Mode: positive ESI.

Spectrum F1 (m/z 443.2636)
above 50% of base peak at m/z 97.1016 [C7H13+],125.0963 [C8H13O+],443.2654 [C23H39O8+ precursor].
15-50% at m/z 81.0705 [C6H9+],83.0861 [C6H11+],93.0703 [C7H9+],107.0859 [C8H11+],135.0805 [C9H11O+],153.0910 [C9H13O2+],189.1120 [C9H17O4+],217.1432 [C11H21O4+],227.1273 [C12H19O4+],340.3203.
4-15% at m/z 79.0548 [C6H7+],85.0655 [C5H9O+],95.0859 [C7H11+],99.0445 [C5H7O2+],109.0652 [C7H9O+],109.1015 [C8H13+],111.0808 [C7H11O+],119.0856 [C9H11+],121.1012 [C9H13+],126.0995,133.1012 [C10H13+],171.1013 [C9H15O3+],175.1116 [C12H15O+],193.1252,211.1324 [C12H19O3+].
Interpretation: The ion is C23H39O8+. Confidence 0.94. Retention 290 s.

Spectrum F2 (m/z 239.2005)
above 50% of base peak at m/z 81.0705 [C6H9+],95.0860 [C7H11+],109.1015 [C8H13+],211.2057 [C14H27O+ (CO lost)].
15-50% at m/z 83.0862 [C6H11+],97.1016 [C7H13+],107.0871,119.0858 [C9H11+],121.1014 [C9H13+],123.1170 [C9H15+],133.1012,137.0962 [C9H13O+],147.1169,163.0757,203.1794 [C15H23+ (2 H2O lost)],212.2089,221.1935.
4-15% at m/z 79.0549 [C6H7+],85.0654 [C5H9O+],85.1018 [C6H13+],91.0557,93.0705 [C7H9+],105.0351,105.0703 [C8H9+],111.1185,125.0965 [C8H13O+],135.1186,137.1326 [C10H17+].
Interpretation: The ion is C15H27O2+. Confidence 1.00. Retention 277 s.

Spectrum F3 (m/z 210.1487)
above 50% of base peak at m/z 210.1487 [C12H20NO2+ precursor].
15-50% at m/z 94.0655 [C6H8N+],164.1433 [C11H18N+ (CH2O2 lost)].
4-15% at m/z 95.0860 [C7H11+],99.0445 [C5H7O2+],108.0811 [C7H10N+],133.1011 [C10H13+ (C2H7NO2 lost)],140.0705 [C7H10NO2+ (C5H10 lost)],149.0596,165.1467.
below 4% at m/z 81.0704 [C6H9+],83.0861 [C6H11+],85.0653 [C5H9O+],91.0545 [C7H7+],93.0704 [C7H9+],105.0339 [C7H5O+],107.0860 [C8H11+],109.1014 [C8H13+],113.0599,119.0858 [C9H11+ (C3H9NO2 lost)],121.1014,135.1170 [C10H15+ (C2H5NO2 lost)],147.1169 [C11H15+ (CH5NO2 lost)],153.0909 [C9H13O2+ (C3H7N lost)],175.1118 [C12H15O+ (H2O + NH3 lost)],175.1476,183.1744,193.1225 [C12H17O2+ (NH3 lost)].
Interpretation: The ion is C12H20NO2+. Confidence 1.00. Retention 291 s.

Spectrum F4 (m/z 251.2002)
above 50% of base peak at m/z 81.0704 [C6H9+],95.0859 [C7H11+],251.2003 [C16H27O2+ precursor].
15-50% at m/z 79.0547 [C6H7+],83.0860 [C6H11+],93.0703 [C7H9+],97.1015 [C7H13+],107.0858 [C8H11+],109.1014 [C8H13+],119.0857 [C9H11+],121.1013 [C9H13+],123.1169 [C9H15+],131.0856 [C10H11+],133.1011 [C10H13+],135.1167 [C10H15+],137.1324 [C10H17+],147.1168 [C11H15+],149.0959 [C10H13O+],149.1324 [C11H17+],163.1115 [C11H15O+ (C5H12O lost)],191.1792 [C14H23+ (C2H4O2 lost)],215.1791 [C16H23+ (2 H2O lost)],217.1947,233.1893 [C16H25O+ (H2O lost)],235.2052.
4-15% at m/z 85.0653 [C5H9O+],105.0701 [C8H9+],145.1010.
Interpretation: The ion is C16H27O2+. Confidence 1.00. Retention 299 s.

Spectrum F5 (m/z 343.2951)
above 50% of base peak at m/z 240.2320 [C15H30NO+].
15-50% at m/z 85.0290,241.2353.
4-15% at m/z 95.0860 [C7H11+],109.1015 [C8H13+],121.1014,139.1117,183.1743 [C12H23O+].
below 4% at m/z 81.0704 [C6H9+],191.1793.
Interpretation: Formula C19H38N2O3, ion [M+H]+. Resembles Lauramidopropyl betaine (CCCCCCCCCCCC(=O)NCCC[N+](C)(C)CC(=O)[O-]) but not peak for peak; possibly an isomer. Branching and double-bond position are not determined by this spectrum. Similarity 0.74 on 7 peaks. Retention 288 s.

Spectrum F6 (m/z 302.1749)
above 50% of base peak at m/z 302.1748 [C18H24NO3+ precursor].
15-50% at m/z 123.0443 [C7H7O2+],138.1278 [C9H16N+],147.0441 [C9H7O2+],165.0546 [C9H9O3+],256.1692 [C17H22NO+ (CH2O2 lost)].
4-15% at m/z 95.0861 [C7H11+],107.0495 [C7H7O+],119.0494 [C8H7O+],240.2322.
below 4% at m/z 81.0713,83.0862 [C6H11+],93.0713,95.0497 [C6H7O+],97.1027,107.0870,109.1015 [C8H13+],121.0666,121.1015 [C9H13+],137.0600 [C8H9O2+],139.1315,150.1297,166.0606,178.1253,186.0938,232.0973 [C13H14NO3+ (C5H10 lost)],257.1768,267.2000.
Interpretation: Ion C18H24NO3+, likely [M+H]+ of C18H23NO3; structure open. Confidence 0.77. Retention 284 s.

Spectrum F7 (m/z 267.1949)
above 50% of base peak at m/z 99.0808 [C6H11O+].
15-50% at m/z 81.0705 [C6H9+],83.0861 [C6H11+],91.0547 [C7H7+],93.0703 [C7H9+],95.0859 [C7H11+],107.0858 [C8H11+],109.1015 [C8H13+],121.1013 [C9H13+],133.1011 [C10H13+],135.0805 [C9H11O+],151.1116 [C10H15O+],249.1846 [C16H25O2+ (H2O lost)],267.1962 [C16H27O3+ precursor].
4-15% at m/z 79.0556,85.1017 [C6H13+],97.0663,105.0713,117.0701 [C9H9+],119.0856 [C9H11+],125.0978,135.1185,147.1186,165.1272 [C11H17O+],209.1169 [C12H17O3+ (C4H10 lost)],209.1901 [C14H25O+ (C2H2O2 lost)],231.1738 [C16H23O+ (2 H2O lost)],251.2007.
Interpretation: The ion is C16H27O3+. Confidence 1.00. Retention 306 s.

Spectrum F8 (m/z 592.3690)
above 50% of base peak at m/z 125.0962 [C8H13O+],189.1120 [C9H17O4+],227.1275 [C12H19O4+],387.2372 [C20H35O7+].
15-50% at m/z 97.1015 [C7H13+],107.0858 [C8H11+],171.1013 [C9H15O3+],245.1380 [C12H21O5+],369.2266 [C20H33O6+],388.2406,415.2321 [C21H35O8+],539.3207 [C29H47O9+ (2 H2O + NH3 lost)],557.3314 [C29H49O10+ (H2O + NH3 lost)].
4-15% at m/z 79.0548 [C6H7+],81.0704 [C6H9+],83.0860 [C6H11+],126.0995,135.0804 [C9H11O+],143.1066 [C8H15O2+],153.0908 [C9H13O2+],190.1152,228.1309,246.1416,370.2303,397.2216,416.2354,540.3242,558.3347.
Interpretation: Ion C29H54NO11+, likely [M+NH4]+ of C29H50O11; structure open. Confidence 1.00. Retention 289 s.

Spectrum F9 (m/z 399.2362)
above 50% of base peak at m/z 97.1016 [C7H13+],109.1015 [C8H13+],125.0962 [C8H13O+],189.1120 [C9H17O4+],399.2381 [C21H35O7+ precursor].
15-50% at m/z 81.0704 [C6H9+],83.0861 [C6H11+],95.0859 [C7H11+],107.0871,173.1173 [C9H17O3+],227.1275 [C12H19O4+].
4-15% at m/z 79.0549 [C6H7+],85.0662,91.0547 [C7H7+],93.0703 [C7H9+],110.1061,111.0807 [C7H11O+],119.0858 [C9H11+],121.1013 [C9H13+],126.0996,135.0823,137.0961 [C9H13O+],153.0932,155.1088,171.1016 [C9H15O3+],190.1152,228.1313,296.3000.
Interpretation: The ion is C21H35O7+. Possibly formed in the source. Confidence 0.94. Retention 304 s.

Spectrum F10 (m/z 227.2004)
above 50% of base peak at m/z 81.0704 [C6H9+],83.0861 [C6H11+],95.0859 [C7H11+],97.1016 [C7H13+],109.1015 [C8H13+],121.1013 [C9H13+],125.0962 [C8H13O+],135.1168,191.1794 [C14H23+ (2 H2O lost)].
15-50% at m/z 79.0548 [C6H7+],85.1017 [C6H13+],93.0703 [C7H9+],97.0652 [C6H9O+],99.0809 [C6H11O+],107.0859 [C8H11+],111.0819,111.1171 [C8H15+],123.0806 [C8H11O+],123.1169 [C9H15+],127.1118 [C8H15O+],139.1118 [C9H15O+ (C5H12O lost)],149.1345,151.1117,153.1293,183.1743 [C12H23O+ (C2H4O lost)],209.1540,209.1931,227.2000 [C14H27O2+ precursor].
Interpretation: The ion is C14H27O2+. Confidence 1.00. Retention 296 s.

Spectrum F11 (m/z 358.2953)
above 50% of base peak at m/z 85.0289 [C4H5O2+].
15-50% at m/z 358.2950 [C20H40NO4+ precursor].
4-15% at m/z 81.0704 [C6H9+],83.0861 [C6H11+],85.1018 [C6H13+],86.0321,95.0859 [C7H11+],97.1016 [C7H13+],107.0857 [C8H11+],109.1015 [C8H13+],125.0962 [C8H13O+],189.1119 [C9H17O4+],299.2216 [C17H31O4+ (C3H9N lost)].
below 4% at m/z 93.0703,111.0808,155.1064.
Interpretation: Lipid: CAR 13:0 (C20H39NO4, [M+H]+). Retention 296 s.

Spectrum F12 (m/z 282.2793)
above 50% of base peak at m/z 282.2789 [C18H36NO+ precursor].
15-50% at m/z 81.0705 [C6H9+],83.0861 [C6H11+],93.0714,95.0860 [C7H11+],97.1026,109.1015 [C8H13+],121.1013 [C9H13+],135.1186,205.1952 [C15H25+ (C3H11NO lost)].
4-15% at m/z 79.0548 [C6H7+],85.1017 [C6H13+],97.0652 [C6H9O+],99.0444,107.0872,111.0820,119.0858 [C9H11+],123.1170 [C9H15+],125.0978,133.1012 [C10H13+],139.1137,149.1346,183.1042,223.2054 [C15H27O+ (C3H9N lost)],237.1847,252.2726,264.2726,265.2159.
Interpretation: The ion is C18H36NO+. Confidence 0.99. Retention 307 s.

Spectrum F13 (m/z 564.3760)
above 50% of base peak at m/z 97.1016 [C7H13+],125.0962 [C8H13O+],189.1120 [C9H17O4+],387.2375 [C20H35O7+].
15-50% at m/z 83.0861 [C6H11+],107.0859 [C8H11+],143.1067 [C8H15O2+],217.1431 [C11H21O4+],227.1278 [C12H19O4+],245.1379 [C12H21O5+],359.2428 [C19H35O6+],369.2268,388.2402,529.3381 [C28H49O9+ (H2O + NH3 lost)].
4-15% at m/z 79.0549 [C6H7+],81.0704 [C6H9+],93.0704 [C7H9+],95.0860 [C7H11+],123.0418,126.0999,153.0909 [C9H13O2+],171.1012 [C9H15O3+],190.1155,199.1325 [C11H19O3+],360.2475,370.2313,511.3259 [C28H47O8+ (2 H2O + NH3 lost)],530.3420.
Interpretation: Ion C28H54NO10+, likely [M+NH4]+ of C28H50O10; structure open. Confidence 0.96. Retention 284 s.

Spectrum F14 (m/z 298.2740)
above 50% of base peak at m/z 280.2633 [C18H34NO+ (H2O lost)].
15-50% at m/z 240.2320 [C15H30NO+ (C3H6O lost)],281.2670,298.2742 [C18H36NO2+ precursor].
4-15% at m/z 81.0688,83.0844,93.0686,95.0843,97.1000,107.0840,109.0997,121.0995,133.0649,134.0664,228.1018,250.2527 [C17H32N+ (CH4O2 lost)],260.2372,262.2526 [C18H32N+ (2 H2O lost)],278.2476.
below 4% at m/z 83.0481,94.0640,99.0791,123.1153.
Interpretation: The ion is C18H36NO2+. Another ion of the same compound would help confirm this. Confidence 0.93. Retention 276 s.

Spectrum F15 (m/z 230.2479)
above 50% of base peak at m/z 230.2477 [C14H32NO+ precursor].
4-15% at m/z 85.1017 [C6H13+].
below 4% at m/z 83.0862 [C6H11+],86.1051,95.0870,212.2403.
Interpretation: The ion is C14H32NO+. Confidence 1.00. Retention 280 s.

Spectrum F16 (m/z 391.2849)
above 50% of base peak at m/z 149.0233 [C8H5O3+].
4-15% at m/z 110.0716,150.0266,156.0767,167.0338 [C8H7O4+],201.1482 [C11H21O3+],213.1151,231.1261,311.1259,357.2272.
below 4% at m/z 83.0860,95.0860,107.0858,127.1134,175.0967,313.2346.
Interpretation: Ion C24H39O4+, likely [M+H]+ of C24H38O4; structure open. Confidence 0.90. Retention 296 s.

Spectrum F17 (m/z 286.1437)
above 50% of base peak at m/z 201.0545 [C12H9O3+ from *C(=O)C=CC=Cc1ccc2c(c1)OCO2],286.1435 [C17H20NO3+ precursor].
15-50% at m/z 135.0441 [C8H7O2+],202.0578.
4-15% at m/z 88.0762,112.0760 [C6H10NO+ from *C(=O)N1CCCCC1],171.0440 [C11H7O2+],227.2003,240.2319.
below 4% at m/z 84.0813 [C5H10N+ tetrahydropyridinium (piperidine type)],115.0543 [C9H7+],143.0490 [C10H7O+],173.0596 [C11H9O2+ from *C=CC=Cc1ccc2c(c1)OCO2].
Interpretation: Putatively Piperine (C17H19NO3, [M+H]+): O=C(C=CC=Cc1ccc2c(c1)OCO2)N1CCCCC1. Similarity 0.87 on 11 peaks. Retention 281 s.

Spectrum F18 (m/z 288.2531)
above 50% of base peak at m/z 106.0866 [C4H12NO2+].
15-50% at m/z 88.0762 [C4H10NO+],227.2003 [C14H27O2+ (C2H7NO lost)],288.2531 [C16H34NO3+ precursor].
4-15% at m/z 107.0902,226.2163 [C14H28NO+ (C2H6O2 lost)].
below 4% at m/z 228.2037.
Interpretation: The ion is C16H34NO3+. Confidence 1.00. Retention 297 s.

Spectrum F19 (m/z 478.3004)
above 50% of base peak at m/z 125.0962 [C8H13O+],189.1119 [C9H17O4+],227.1275 [C12H19O4+],245.1381 [C12H21O5+],273.1691 [C14H25O5+],443.2633 [C23H39O8+ (H2O + NH3 lost)].
15-50% at m/z 97.1016 [C7H13+],107.0858 [C8H11+],135.0804 [C9H11O+],153.0909 [C9H13O2+],171.1017 [C9H15O3+],217.1431 [C11H21O4+],228.1309,246.1417,444.2665.
4-15% at m/z 81.0705 [C6H9+],83.0861 [C6H11+],93.0703 [C7H9+],95.0859 [C7H11+],99.0444 [C5H7O2+],109.0650 [C7H9O+],109.1016 [C8H13+],126.0996,143.1063 [C8H15O2+],184.0730,190.1154,274.1728,397.2225 [C21H33O7+ (C2H11NO2 lost)].
Interpretation: Ion C23H44NO9+, likely [M+NH4]+ of C23H40O9; structure open. Class: Glycerolipids. Confidence 0.97. Retention 291 s.
Chance of each structure for C23H40O9 [M+NH4]+: CCOC(=O)CCCCCCCC(=O)OCC(O)COC(=O)CCCCCCCC(=O)O (in silico) 0.08 | CCOC(=O)CCCCCCCC(=O)OCC(CO)OC(=O)CCCCCCCC(=O)O (in silico) 0.06 | CCOC(=O)CCCCCCCC(=O)OC(CO)COC(=O)CCCCCCCC(=O)O (in silico) 0.03 | something else 0.83

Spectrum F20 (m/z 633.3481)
above 50% of base peak at m/z 125.0962 [C8H13O+],189.1119 [C9H17O4+],227.1276 [C12H19O4+].
15-50% at m/z 83.0861 [C6H11+],97.1016 [C7H13+],107.0858 [C8H11+],109.1015 [C8H13+],173.1177 [C9H17O3+],228.1309,245.1420,397.2220 [C21H33O7+],399.2367 [C21H35O7+],415.2327 [C21H35O8+],427.2325 [C22H35O8+],445.2420 [C22H37O9+].
4-15% at m/z 79.0549 [C6H7+],81.0705 [C6H9+],93.0704 [C7H9+],95.0860 [C7H11+],111.0807 [C7H11O+],119.0855 [C9H11+],121.1014 [C9H13+],135.0804 [C9H11O+],153.0909 [C9H13O2+],155.1067 [C9H15O2+],171.1013 [C9H15O3+],569.3330 [C30H49O10+ (CH2O2 + H2O lost)],615.3387 [C31H51O12+ (H2O lost)].
Interpretation: Tentative composition C31H53O13+. Another ion of the same compound would help confirm this. Confidence 0.85. Retention 282 s.

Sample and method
Species: Homo sapiens
Instrument: Q Exactive
Preparation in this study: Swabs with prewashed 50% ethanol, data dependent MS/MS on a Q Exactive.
Extract: 50% ethanol swab
Material: skin or object surface swab
Dataset: MS Group 4 Person 4.1 through 4.4
